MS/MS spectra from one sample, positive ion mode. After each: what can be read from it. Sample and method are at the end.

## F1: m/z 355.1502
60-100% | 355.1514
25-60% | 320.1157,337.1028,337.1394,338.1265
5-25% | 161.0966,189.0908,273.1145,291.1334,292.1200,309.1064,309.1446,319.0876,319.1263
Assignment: Composition C16H23N2O7+; not identified further. This ion alone may not settle the call. Confidence 0.92. RT = 2.4 min.
Peak assignments: 161.0966 C11H13O+ | 189.0908 C12H13O2+ | 291.1334 C15H19N2O4+ (loss of CH2O2 + H2O) | 309.1446 C15H21N2O5+ (loss of CH2O2) | 337.1394 C16H21N2O6+ (loss of H2O) | 355.1514 precursor

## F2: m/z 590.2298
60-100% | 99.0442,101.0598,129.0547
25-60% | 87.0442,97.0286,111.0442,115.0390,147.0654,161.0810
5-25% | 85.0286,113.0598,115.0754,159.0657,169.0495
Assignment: Ion formula probably C22H40NO17+. Confidence 0.75. RT = 2.5 min.
Peak assignments: 85.0286 C4H5O2+ | 87.0442 C4H7O2+ | 97.0286 C5H5O2+ | 99.0442 C5H7O2+ | 101.0598 C5H9O2+ | 111.0442 C6H7O2+ | 113.0598 C6H9O2+ | 115.0390 C5H7O3+ | 115.0754 C6H11O2+ | 129.0547 C6H9O3+ | 147.0654 C6H11O4+ | 159.0657 C7H11O4+ | 161.0810 C7H13O4+ | 169.0495 C8H9O4+

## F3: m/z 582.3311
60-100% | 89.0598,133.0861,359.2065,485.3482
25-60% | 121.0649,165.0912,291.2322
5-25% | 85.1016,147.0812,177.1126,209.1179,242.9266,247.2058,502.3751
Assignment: Composition C27H52NO10S+; not identified further. Class: Benzene and substituted derivatives. Confidence 0.99. RT = 13.1 min.
Peak assignments: 85.1016 C6H13+ | 89.0598 C4H9O2+ | 121.0649 C8H9O+ | 133.0861 C6H13O3+ | 147.0812 C10H11O+ | 165.0912 C10H13O2+ | 177.1126 C8H17O4+ | 209.1179 C12H17O3+ | 247.2058 C17H27O+ | 291.2322 C19H31O2+ | 359.2065 C18H31O7+ | 485.3482 C27H49O7+ (loss of H3NO3S) | 502.3751 C27H52NO7+ (loss of SO3)

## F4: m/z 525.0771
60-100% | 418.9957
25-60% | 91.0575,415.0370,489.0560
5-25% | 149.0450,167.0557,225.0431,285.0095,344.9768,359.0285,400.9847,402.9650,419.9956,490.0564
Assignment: Precursor ion composition C18H15F2N8O7S+; no structure assigned. RT = 10.7 min.
Peak assignments: 489.0560 C18H11F2N8O5S+ (loss of 2 H2O) | 490.0564 C18H13FN7O7S+ (loss of H2FN)

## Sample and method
Source given for the study: environmental samples
Mass spectrometer: Q Exactive
Study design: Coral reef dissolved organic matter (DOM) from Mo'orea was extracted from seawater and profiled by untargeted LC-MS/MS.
Method: Q Exactive LC-MS/MS, PPL extract
Setting: coral reef, Mo'orea
Material: seawater DOM (PPL extract)
Project: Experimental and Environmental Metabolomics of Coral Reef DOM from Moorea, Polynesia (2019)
